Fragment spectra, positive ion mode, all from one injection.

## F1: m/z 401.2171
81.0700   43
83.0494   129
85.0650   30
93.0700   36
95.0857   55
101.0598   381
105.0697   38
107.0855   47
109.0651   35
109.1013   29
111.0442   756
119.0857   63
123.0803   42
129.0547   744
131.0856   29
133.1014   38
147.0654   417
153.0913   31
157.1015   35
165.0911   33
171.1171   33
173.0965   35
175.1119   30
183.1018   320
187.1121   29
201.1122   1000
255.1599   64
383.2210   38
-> Composition C20H33O8+; not identified further. Class: Carboxylic acids and derivatives. Estimated probability 1.00. Retention time: 476 s.
Peaks:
  81.0700 C6H9+
  83.0494 C5H7O+
  95.0857 C7H11+
  101.0598 C5H9O2+
  107.0855 C8H11+
  111.0442 C6H7O2+
  119.0857 C9H11+
  123.0803 C8H11O+
  129.0547 C6H9O3+
  147.0654 C6H11O4+
  183.1018 C10H15O3+
  201.1122 C10H17O4+
  255.1599 C14H23O4+

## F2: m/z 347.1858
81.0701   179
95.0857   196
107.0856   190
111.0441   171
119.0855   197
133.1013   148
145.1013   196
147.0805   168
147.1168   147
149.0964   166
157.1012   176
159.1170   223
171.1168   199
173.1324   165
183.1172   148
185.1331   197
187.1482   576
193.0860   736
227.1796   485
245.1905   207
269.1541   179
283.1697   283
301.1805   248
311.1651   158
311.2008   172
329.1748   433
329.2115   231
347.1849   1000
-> Composition C20H27O5+; not identified further. Estimated probability 1.00. Retention time: 478 s.
Peaks:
  81.0701 C6H9+
  95.0857 C7H11+
  107.0856 C8H11+
  111.0441 C6H7O2+
  119.0855 C9H11+
  133.1013 C10H13+
  145.1013 C11H13+
  147.0805 C10H11O+
  147.1168 C11H15+
  149.0964 C10H13O+
  157.1012 C12H13+
  159.1170 C12H15+
  171.1168 C13H15+
  173.1324 C13H17+
  183.1172 C14H15+
  185.1331 C14H17+
  187.1482 C14H19+
  193.0860 C11H13O3+
  227.1796 C17H23+
  245.1905 C17H25O+
  269.1541 C18H21O2+ (loss of C2H6O3)
  283.1697 C19H23O2+ (loss of CH2O2 + H2O)
  301.1805 C19H25O3+ (loss of CH2O2)
  311.1651 C20H23O3+ (loss of 2 H2O)
  329.1748 C20H25O4+ (loss of H2O)
  347.1849 precursor

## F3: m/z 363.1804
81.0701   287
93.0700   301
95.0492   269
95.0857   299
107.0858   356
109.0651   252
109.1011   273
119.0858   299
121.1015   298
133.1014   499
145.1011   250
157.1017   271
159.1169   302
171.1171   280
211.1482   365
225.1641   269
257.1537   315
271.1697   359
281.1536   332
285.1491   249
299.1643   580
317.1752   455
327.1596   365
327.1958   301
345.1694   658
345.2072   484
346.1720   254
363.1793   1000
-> Composition C20H27O6+; not identified further. Estimated probability 1.00. Retention time: 479 s.
Peaks:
  81.0701 C6H9+
  93.0700 C7H9+
  95.0492 C6H7O+
  95.0857 C7H11+
  107.0858 C8H11+
  109.0651 C7H9O+
  109.1011 C8H13+
  119.0858 C9H11+
  121.1015 C9H13+
  133.1014 C10H13+
  145.1011 C11H13+
  157.1017 C12H13+
  159.1169 C12H15+
  171.1171 C13H15+
  211.1482 C16H19+
  225.1641 C17H21+
  257.1537 C17H21O2+
  271.1697 C18H23O2+ (loss of C2H4O4)
  281.1536 C19H21O2+ (loss of CH6O4)
  285.1491 C18H21O3+ (loss of C2H6O3)
  299.1643 C19H23O3+ (loss of CH2O2 + H2O)
  317.1752 C19H25O4+ (loss of CH2O2)
  327.1596 C20H23O4+ (loss of 2 H2O)
  345.1694 C20H25O5+ (loss of H2O)
  363.1793 precursor

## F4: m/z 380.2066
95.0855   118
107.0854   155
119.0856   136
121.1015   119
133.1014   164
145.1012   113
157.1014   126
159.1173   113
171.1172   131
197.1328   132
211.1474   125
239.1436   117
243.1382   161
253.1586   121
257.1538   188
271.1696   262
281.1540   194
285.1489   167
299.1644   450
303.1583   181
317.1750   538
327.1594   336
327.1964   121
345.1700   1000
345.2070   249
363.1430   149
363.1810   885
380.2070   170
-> C20H30NO6+; most likely C20H26O6 as [M+NH4]+. No structure assigned. Estimated probability 0.97. Retention time: 479 s.
Peaks:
  95.0855 C7H11+
  107.0854 C8H11+
  119.0856 C9H11+
  121.1015 C9H13+
  133.1014 C10H13+
  145.1012 C11H13+
  157.1014 C12H13+
  159.1173 C12H15+
  171.1172 C13H15+
  197.1328 C15H17+
  211.1474 C16H19+
  239.1436 C17H19O+
  243.1382 C16H19O2+
  253.1586 C18H21O+
  257.1538 C17H21O2+
  271.1696 C18H23O2+
  281.1540 C19H21O2+ (loss of CH9NO4)
  285.1489 C18H21O3+ (loss of C2H9NO3)
  299.1644 C19H23O3+ (loss of CH7NO3)
  317.1750 C19H25O4+ (loss of CH5NO2)
  327.1594 C20H23O4+ (loss of 2 H2O + NH3)
  345.1700 C20H25O5+ (loss of H2O + NH3)
  363.1810 C20H27O6+ (loss of NH3)
  380.2070 precursor

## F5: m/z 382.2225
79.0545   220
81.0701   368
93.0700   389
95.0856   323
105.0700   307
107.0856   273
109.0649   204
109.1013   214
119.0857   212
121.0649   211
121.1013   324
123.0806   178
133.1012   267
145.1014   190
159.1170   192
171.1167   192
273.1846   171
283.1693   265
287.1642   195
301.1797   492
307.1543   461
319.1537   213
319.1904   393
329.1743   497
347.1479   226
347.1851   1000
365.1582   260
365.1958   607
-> C20H32NO6+; most likely C20H28O6 as [M+NH4]+. No structure assigned. Estimated probability 0.95. Retention time: 480 s.
Peaks:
  79.0545 C6H7+
  81.0701 C6H9+
  93.0700 C7H9+
  95.0856 C7H11+
  105.0700 C8H9+
  107.0856 C8H11+
  109.0649 C7H9O+
  109.1013 C8H13+
  119.0857 C9H11+
  121.0649 C8H9O+
  121.1013 C9H13+
  123.0806 C8H11O+
  133.1012 C10H13+
  145.1014 C11H13+
  159.1170 C12H15+
  171.1167 C13H15+
  273.1846 C18H25O2+
  283.1693 C19H23O2+ (loss of CH9NO4)
  287.1642 C18H23O3+ (loss of C2H9NO3)
  301.1797 C19H25O3+ (loss of CH7NO3)
  307.1543 C17H23O5+ (loss of C3H9NO)
  319.1537 C18H23O5+ (loss of C2H9NO)
  319.1904 C19H27O4+ (loss of CH5NO2)
  329.1743 C20H25O4+ (loss of 2 H2O + NH3)
  347.1851 C20H27O5+ (loss of H2O + NH3)
  365.1958 C20H29O6+ (loss of NH3)

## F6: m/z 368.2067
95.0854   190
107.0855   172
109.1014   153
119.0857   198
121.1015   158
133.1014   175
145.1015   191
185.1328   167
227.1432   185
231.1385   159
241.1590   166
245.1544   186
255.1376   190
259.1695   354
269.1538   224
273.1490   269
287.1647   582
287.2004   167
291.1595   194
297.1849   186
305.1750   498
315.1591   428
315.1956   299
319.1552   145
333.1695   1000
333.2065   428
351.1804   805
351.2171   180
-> C19H30NO6+; most likely C19H26O6 as [M+NH4]+. No structure assigned. Estimated probability 0.96. Retention time: 480 s.
Peaks:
  95.0854 C7H11+
  107.0855 C8H11+
  109.1014 C8H13+
  119.0857 C9H11+
  121.1015 C9H13+
  133.1014 C10H13+
  145.1015 C11H13+
  185.1328 C14H17+
  227.1432 C16H19O+
  231.1385 C15H19O2+
  241.1590 C17H21O+
  245.1544 C16H21O2+
  255.1376 C17H19O2+
  259.1695 C17H23O2+
  269.1538 C18H21O2+ (loss of CH9NO4)
  273.1490 C17H21O3+ (loss of C2H9NO3)
  287.1647 C18H23O3+ (loss of CH7NO3)
  291.1595 C17H23O4+ (loss of C2H7NO2)
  305.1750 C18H25O4+ (loss of CH5NO2)
  315.1591 C19H23O4+ (loss of 2 H2O + NH3)
  319.1552 C18H23O5+ (loss of CH7NO)
  333.1695 C19H25O5+ (loss of H2O + NH3)
  351.1804 C19H27O6+ (loss of NH3)

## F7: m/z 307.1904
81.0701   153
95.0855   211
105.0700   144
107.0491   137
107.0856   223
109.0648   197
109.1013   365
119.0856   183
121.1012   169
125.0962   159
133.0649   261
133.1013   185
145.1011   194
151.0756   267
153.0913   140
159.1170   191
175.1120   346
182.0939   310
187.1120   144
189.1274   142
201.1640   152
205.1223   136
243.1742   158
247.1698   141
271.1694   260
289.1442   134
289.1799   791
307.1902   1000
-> Composition C18H27O4+; not identified further. Estimated probability 1.00. Retention time: 481 s.
Peaks:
  81.0701 C6H9+
  95.0855 C7H11+
  105.0700 C8H9+
  107.0491 C7H7O+
  107.0856 C8H11+
  109.0648 C7H9O+
  109.1013 C8H13+
  119.0856 C9H11+
  121.1012 C9H13+
  125.0962 C8H13O+
  133.0649 C9H9O+
  133.1013 C10H13+
  145.1011 C11H13+
  151.0756 C9H11O2+
  153.0913 C9H13O2+
  159.1170 C12H15+
  175.1120 C12H15O+
  182.0939 C10H14O3+•
  187.1120 C13H15O+
  189.1274 C13H17O+
  201.1640 C15H21+
  205.1223 C13H17O2+
  243.1742 C17H23O+ (loss of CH2O2 + H2O)
  247.1698 C16H23O2+ (loss of C2H4O2)
  271.1694 C18H23O2+ (loss of 2 H2O)
  289.1799 C18H25O3+ (loss of H2O)
  307.1902 precursor

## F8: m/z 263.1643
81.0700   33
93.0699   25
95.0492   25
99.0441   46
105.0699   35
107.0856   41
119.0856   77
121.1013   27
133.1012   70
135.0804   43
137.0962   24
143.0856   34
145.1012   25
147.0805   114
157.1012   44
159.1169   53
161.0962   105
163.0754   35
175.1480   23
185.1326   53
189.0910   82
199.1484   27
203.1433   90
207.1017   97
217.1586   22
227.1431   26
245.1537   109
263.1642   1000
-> Composition C16H23O3+; not identified further. Estimated probability 1.00. Retention time: 482 s.
Peaks:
  81.0700 C6H9+
  93.0699 C7H9+
  95.0492 C6H7O+
  99.0441 C5H7O2+
  105.0699 C8H9+
  107.0856 C8H11+
  119.0856 C9H11+
  121.1013 C9H13+
  133.1012 C10H13+
  135.0804 C9H11O+
  137.0962 C9H13O+
  143.0856 C11H11+
  145.1012 C11H13+
  147.0805 C10H11O+
  157.1012 C12H13+
  159.1169 C12H15+
  161.0962 C11H13O+
  163.0754 C10H11O2+
  175.1480 C13H19+ (loss of C3H4O3)
  185.1326 C14H17+ (loss of C2H6O3)
  189.0910 C12H13O2+ (loss of C4H10O)
  199.1484 C15H19+ (loss of CH2O2 + H2O)
  203.1433 C14H19O+ (loss of C2H4O2)
  207.1017 C12H15O3+ (loss of C4H8)
  217.1586 C15H21O+ (loss of CH2O2)
  227.1431 C16H19O+ (loss of 2 H2O)
  245.1537 C16H21O2+ (loss of H2O)
  263.1642 precursor

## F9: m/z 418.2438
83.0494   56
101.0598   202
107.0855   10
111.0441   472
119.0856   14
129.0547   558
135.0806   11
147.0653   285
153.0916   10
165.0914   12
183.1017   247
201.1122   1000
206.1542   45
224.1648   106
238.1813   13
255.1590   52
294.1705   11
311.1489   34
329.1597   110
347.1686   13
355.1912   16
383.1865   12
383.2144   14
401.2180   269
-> [M+NH4]+ of C20H32O8. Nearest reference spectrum (AA-BD)2 cylic, O=C1CCCCC(=O)OCCCCOC(=O)CCCCC(=O)OCCCCO1; the fit is partial, so an isomer is as likely. Retention time: 482 s.
Peaks:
  83.0494 C5H7O+
  101.0598 C5H9O2+
  111.0441 C6H7O2+
  129.0547 C6H9O3+
  147.0653 C6H11O4+
  183.1017 C10H15O3+
  201.1122 C10H17O4+
  255.1590 C14H23O4+
  401.2180 C20H33O8+ (loss of NH3)

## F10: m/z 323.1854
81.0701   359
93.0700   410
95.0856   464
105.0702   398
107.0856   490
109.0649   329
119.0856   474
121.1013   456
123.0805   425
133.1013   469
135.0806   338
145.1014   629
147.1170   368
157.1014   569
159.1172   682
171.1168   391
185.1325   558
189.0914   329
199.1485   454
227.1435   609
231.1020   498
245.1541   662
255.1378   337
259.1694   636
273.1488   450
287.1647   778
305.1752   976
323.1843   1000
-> Composition C18H27O5+; not identified further. Estimated probability 0.99. Retention time: 483 s.
Peaks:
  81.0701 C6H9+
  93.0700 C7H9+
  95.0856 C7H11+
  105.0702 C8H9+
  107.0856 C8H11+
  109.0649 C7H9O+
  119.0856 C9H11+
  121.1013 C9H13+
  123.0805 C8H11O+
  133.1013 C10H13+
  135.0806 C9H11O+
  145.1014 C11H13+
  147.1170 C11H15+
  157.1014 C12H13+
  159.1172 C12H15+
  171.1168 C13H15+
  185.1325 C14H17+
  189.0914 C12H13O2+
  199.1485 C15H19+
  227.1435 C16H19O+ (loss of C2H8O4)
  245.1541 C16H21O2+ (loss of C2H6O3)
  255.1378 C17H19O2+ (loss of CH8O3)
  259.1694 C17H23O2+ (loss of CH2O2 + H2O)
  273.1488 C17H21O3+ (loss of CH6O2)
  287.1647 C18H23O3+ (loss of 2 H2O)
  305.1752 C18H25O4+ (loss of H2O)
  323.1843 precursor

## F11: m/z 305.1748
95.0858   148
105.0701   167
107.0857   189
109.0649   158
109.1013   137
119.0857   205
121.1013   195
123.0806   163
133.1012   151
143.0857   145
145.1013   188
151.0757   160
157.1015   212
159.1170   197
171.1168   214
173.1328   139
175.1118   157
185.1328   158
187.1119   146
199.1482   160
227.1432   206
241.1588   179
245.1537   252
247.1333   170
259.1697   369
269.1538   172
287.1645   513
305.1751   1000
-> Composition C18H25O4+; not identified further. Estimated probability 1.00. Retention time: 483 s.
Peaks:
  95.0858 C7H11+
  105.0701 C8H9+
  107.0857 C8H11+
  109.0649 C7H9O+
  109.1013 C8H13+
  119.0857 C9H11+
  121.1013 C9H13+
  123.0806 C8H11O+
  133.1012 C10H13+
  143.0857 C11H11+
  145.1013 C11H13+
  151.0757 C9H11O2+
  157.1015 C12H13+
  159.1170 C12H15+
  171.1168 C13H15+
  173.1328 C13H17+
  175.1118 C12H15O+
  185.1328 C14H17+
  187.1119 C13H15O+
  199.1482 C15H19+
  227.1432 C16H19O+ (loss of C2H6O3)
  241.1588 C17H21O+ (loss of CH2O2 + H2O)
  245.1537 C16H21O2+ (loss of C2H4O2)
  247.1333 C15H19O3+ (loss of C3H6O)
  259.1697 C17H23O2+ (loss of CH2O2)
  269.1538 C18H21O2+ (loss of 2 H2O)
  287.1645 C18H23O3+ (loss of H2O)
  305.1751 precursor

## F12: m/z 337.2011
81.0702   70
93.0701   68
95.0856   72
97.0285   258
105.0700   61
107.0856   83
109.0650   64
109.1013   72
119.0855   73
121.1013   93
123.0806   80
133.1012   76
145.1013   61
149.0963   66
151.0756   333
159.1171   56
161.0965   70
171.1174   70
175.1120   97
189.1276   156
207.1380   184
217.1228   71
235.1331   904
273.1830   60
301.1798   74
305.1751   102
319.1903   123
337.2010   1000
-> Composition C19H29O5+; not identified further. Estimated probability 1.00. Retention time: 484 s.
Peaks:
  81.0702 C6H9+
  93.0701 C7H9+
  95.0856 C7H11+
  97.0285 C5H5O2+
  105.0700 C8H9+
  107.0856 C8H11+
  109.0650 C7H9O+
  109.1013 C8H13+
  119.0855 C9H11+
  121.1013 C9H13+
  123.0806 C8H11O+
  133.1012 C10H13+
  145.1013 C11H13+
  149.0963 C10H13O+
  151.0756 C9H11O2+
  159.1171 C12H15+
  161.0965 C11H13O+
  171.1174 C13H15+
  175.1120 C12H15O+
  189.1276 C13H17O+
  207.1380 C13H19O2+
  217.1228 C14H17O2+
  235.1331 C14H19O3+
  301.1798 C19H25O3+ (loss of 2 H2O)
  305.1751 C18H25O4+ (loss of CH4O)
  319.1903 C19H27O4+ (loss of H2O)
  337.2010 precursor

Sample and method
Source given for the study: environmental samples
MS platform: Q Exactive
Study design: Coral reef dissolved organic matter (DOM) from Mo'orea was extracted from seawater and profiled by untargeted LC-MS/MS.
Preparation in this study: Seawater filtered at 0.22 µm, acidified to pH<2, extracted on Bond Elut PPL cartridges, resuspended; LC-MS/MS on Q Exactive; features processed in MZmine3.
Method: Q Exactive LC-MS/MS, PPL extract
Material: seawater DOM (PPL extract)
Setting: coral reef, Mo'orea
Dataset: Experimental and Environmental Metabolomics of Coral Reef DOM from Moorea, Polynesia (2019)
